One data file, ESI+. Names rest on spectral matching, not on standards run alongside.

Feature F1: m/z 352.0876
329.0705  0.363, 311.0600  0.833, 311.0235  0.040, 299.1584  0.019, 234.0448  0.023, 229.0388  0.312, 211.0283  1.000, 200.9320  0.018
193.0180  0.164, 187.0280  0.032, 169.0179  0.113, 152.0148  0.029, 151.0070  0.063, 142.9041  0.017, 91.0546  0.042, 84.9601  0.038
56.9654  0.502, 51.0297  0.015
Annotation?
No annotation. Observed at 3.2 min.

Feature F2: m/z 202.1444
202.1444  0.014 <C10H20NO3+ precursor>, 156.1385  0.053 <C9H18NO+ (loss of CH2O2)>, 137.9873  0.017, 132.1023  0.572 <C6H14NO2+ (loss of C4H6O)>, 128.9514  0.022, 119.9576  0.011, 86.0967  1.000 <C5H12N+>, 71.0496  0.110 <C4H7O+>
70.0656  0.010
What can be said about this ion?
C10H20NO3+; most likely C10H19NO3 as [M+H]+. No structure assigned. Likely class: Carboxylic acids and derivatives. Observed at 4.3 min.

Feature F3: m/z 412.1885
394.1756  0.018, 247.1081  0.039, 223.1085  0.417 <C11H15N2O3+>, 223.0863  0.024, 190.0875  0.117 <C11H12NO2+>, 177.1028  0.286 <C10H13N2O+>, 166.0868  0.500 <C9H12NO2+>, 162.0918  0.344 <C10H12NO+>
120.0811  1.000 <C8H10N+>, 91.8893  0.014
What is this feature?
C22H26N3O5+; most likely C22H25N3O5 as [M+H]+. No structure assigned. Likely class: Polypeptides. Observed at 5.7 min.
Candidates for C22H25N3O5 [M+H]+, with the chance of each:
CC(=O)NC(Cc1ccccc1)C(=O)NCC(=O)NC(Cc1ccccc1)C(=O)O (in silico) (22%)
not listed (78%)

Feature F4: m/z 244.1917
244.1915  0.497 <C13H26NO3+ precursor>, 226.1807  0.290 <C13H24NO2+ (loss of H2O)>, 184.1348  0.035, 156.1026  0.117 <C8H14NO2+ (loss of C5H12O)>, 153.8527  0.017, 130.1230  1.000 <C7H16NO+>, 113.0964  0.688 <C7H13O+>, 112.1124  0.060 <C7H14N+>
95.9278  0.015, 95.0859  0.122 <C7H11+>, 69.0705  0.077 <C5H9+>
Annotation?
C13H26NO3+; most likely C13H25NO3 as [M+H]+. No structure assigned. Observed at 4.7 min.
Candidates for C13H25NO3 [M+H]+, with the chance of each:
6-hydroxy-N-(6-oxoheptyl)hexanamide, CC(=O)CCCCCNC(=O)CCCCCO (50%)
not listed (50%)

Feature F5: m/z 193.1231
193.1229  0.255 <C12H17O2+ precursor>, 175.1124  0.157 <C12H15O+ (loss of H2O)>, 169.9746  0.045, 157.1017  0.061 <C12H13+ (loss of 2 H2O)>, 151.1124  0.037, 151.0760  0.016, 147.1173  0.298 <C11H15+ (loss of CH2O2)>, 142.0780  0.020
141.9790  0.019, 133.1016  1.000 <C10H13+ (loss of C2H4O2)>, 133.0655  0.019, 131.0859  0.037, 129.0206  0.051, 128.0200  0.022, 119.0860  0.260 <C9H11+ (loss of C3H6O2)>, 118.9634  0.019
113.0603  0.025, 111.0100  0.019, 109.1017  0.017, 109.0656  0.014, 107.9602  0.019, 107.0858  0.092 <C8H11+ (loss of C4H6O2)>, 105.0703  0.263 <C8H9+ (loss of C4H8O2)>, 99.0443  0.017
95.0858  0.034, 93.0702  0.036, 91.0546  0.063 <C7H7+>, 79.0545  0.011, 71.0498  0.032, 69.0705  0.016, 55.0549  0.022
What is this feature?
Ion formula C12H17O2+; adduct and structure open. Observed at 5.6 min.

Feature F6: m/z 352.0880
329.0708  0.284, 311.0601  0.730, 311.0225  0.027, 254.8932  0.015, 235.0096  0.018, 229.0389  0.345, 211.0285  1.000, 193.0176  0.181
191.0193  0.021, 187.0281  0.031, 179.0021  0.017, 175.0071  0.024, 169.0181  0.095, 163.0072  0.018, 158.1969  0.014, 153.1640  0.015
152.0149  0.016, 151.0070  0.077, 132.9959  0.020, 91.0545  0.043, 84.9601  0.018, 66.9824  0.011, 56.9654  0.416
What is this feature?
No confident match or formula. Observed at 3.2 min.

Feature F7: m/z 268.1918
268.1914  0.323 <C15H26NO3+ precursor>, 250.1816  0.083 <C15H24NO2+ (loss of H2O)>, 226.1808  0.100 <C13H24NO2+ (loss of C2H2O)>, 221.9047  0.021, 208.1702  0.021, 184.1336  0.207 <C10H18NO2+ (loss of C5H8O)>, 180.1028  0.023, 154.1231  0.649 <C9H16NO+>
152.1072  0.025, 144.1022  0.023, 138.0918  0.068 <C8H12NO+>, 137.0965  0.463 <C9H13O+>, 136.1126  0.055 <C9H14N+>, 136.0762  0.018, 132.1024  0.061 <C6H14NO2+>, 126.0920  0.025
119.0859  0.553 <C9H11+>, 116.1073  0.029, 114.0917  0.018, 112.1122  0.027, 111.0808  0.048 <C7H11O+>, 109.1013  0.023, 97.0652  0.038, 96.0810  0.062 <C6H10N+>
95.0858  0.181 <C7H11+>, 95.0494  0.082 <C6H7O+>, 93.0702  0.059 <C7H9+>, 91.0544  0.027, 81.0701  0.033, 79.0546  0.765 <C6H7+>, 71.0497  0.020, 70.0656  1.000 <C4H8N+>
69.0704  0.069 <C5H9+>, 67.0547  0.017, 59.0499  0.015, 56.0502  0.018
Identity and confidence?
Ion formula C15H26NO3+; adduct and structure open. Observed at 5.6 min.

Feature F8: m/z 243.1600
243.1598  0.025 <C13H23O4+ precursor>, 225.1493  0.087 <C13H21O3+ (loss of H2O)>, 207.1385  0.152 <C13H19O2+ (loss of 2 H2O)>, 201.1130  0.021, 193.1228  0.063 <C12H17O2+ (loss of CH6O2)>, 183.1018  0.032, 175.1124  0.323 <C12H15O+ (loss of CH8O3)>, 165.1284  0.032
157.1022  0.087 <C12H13+ (loss of CH10O4)>, 151.1123  0.067 <C10H15O+ (loss of C3H8O3)>, 151.0759  0.059, 147.1172  0.618 <C11H15+ (loss of C2H8O4)>, 143.0708  0.175 <C7H11O3+>, 133.1015  1.000 <C10H13+>, 131.0859  0.051 <C10H11+>, 129.0552  0.069 <C6H9O3+>
127.0755  0.029, 125.0966  0.032, 123.1173  0.053 <C9H15+>, 119.0858  0.154 <C9H11+>, 111.0442  0.094 <C6H7O2+>, 109.1015  0.220 <C8H13+>, 109.0653  0.021, 107.0858  0.261 <C8H11+>
105.0701  0.257 <C8H9+>, 103.0393  0.049 <C4H7O3+>, 99.0445  0.022, 93.0702  0.058 <C7H9+>, 91.0543  0.083 <C7H7+>, 85.0652  0.044 <C5H9O+>, 83.0494  0.044 <C5H7O+>, 81.0703  0.122 <C6H9+>
79.0546  0.131 <C6H7+>, 67.0548  0.054 <C5H7+>, 59.0498  0.020, 55.0549  0.026
Identity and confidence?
C13H23O4+; most likely C13H22O4 as [M+H]+. No structure assigned. Observed at 5.8 min.

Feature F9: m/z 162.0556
162.0554  0.585 <C9H8NO2+ precursor>, 144.0448  0.144 <C9H6NO+ (loss of H2O)>, 134.0605  0.027 <C8H8NO+ (loss of CO)>, 118.0654  1.000 <C8H8N+ (loss of CO2)>, 117.0576  0.010, 116.0498  0.052 <C8H6N+ (loss of CH2O2)>, 91.0545  0.032 <C7H7+ (loss of C2HNO2)>, 84.9599  0.019
Which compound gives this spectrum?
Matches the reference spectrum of Indole-3-carboxylic acid. Formula C9H7NO2, ion [M+H]+, structure O=C(O)c1c[nH]c2ccccc12. Observed at 3.5 min.

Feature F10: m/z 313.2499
268.1915  0.857 <C15H26NO3+ (loss of C2H7N)>, 267.2364  0.054, 262.0416  0.045, 230.8918  0.060, 226.1802  0.105 <C13H24NO2+ (loss of C4H9NO)>, 184.1333  0.059 <C10H18NO2+>, 154.1231  0.329 <C9H16NO+>, 154.1125  0.056
144.1023  0.064 <C7H14NO2+>, 137.0966  0.668 <C9H13O+>, 119.0858  1.000 <C9H11+>, 116.1070  0.058 <C6H14NO+>, 95.0859  0.184 <C7H11+>, 91.0543  0.054 <C7H7+>, 79.0546  0.988 <C6H7+>, 70.0657  0.135 <C4H8N+>
Annotation?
Best ion formula, uncertain: C17H33N2O3+. Observed at 5.8 min.

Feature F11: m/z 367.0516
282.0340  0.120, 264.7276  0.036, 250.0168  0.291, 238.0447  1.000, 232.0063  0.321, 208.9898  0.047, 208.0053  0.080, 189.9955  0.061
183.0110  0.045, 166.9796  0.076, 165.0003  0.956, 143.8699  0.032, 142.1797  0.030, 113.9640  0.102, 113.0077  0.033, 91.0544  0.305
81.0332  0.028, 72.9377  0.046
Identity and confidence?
Unassigned. Observed at 3.2 min.

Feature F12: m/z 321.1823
318.3718  0.017, 256.9085  0.011, 208.1570  0.011, 190.0871  0.115 <C11H12NO2+>, 162.0918  0.598 <C10H12NO+>, 132.1023  0.633 <C6H14NO2+>, 120.0811  1.000 <C8H10N+>, 86.0967  0.643 <C5H12N+>
69.0703  0.016
What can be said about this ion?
C17H25N2O4+; most likely C17H24N2O4 as [M+H]+. No structure assigned. Likely class: Carboxylic acids and derivatives. Observed at 5.1 min.
Candidates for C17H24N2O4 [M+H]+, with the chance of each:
CC(=O)NC(Cc1ccccc1)C(=O)NC(CC(C)C)C(=O)O (45%)
CC(=O)NC(CC(C)C)C(=O)NC(Cc1ccccc1)C(=O)O (9%)
not listed (46%)

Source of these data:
Source given for the study: AH 48
Instrument: Q Exactive
Study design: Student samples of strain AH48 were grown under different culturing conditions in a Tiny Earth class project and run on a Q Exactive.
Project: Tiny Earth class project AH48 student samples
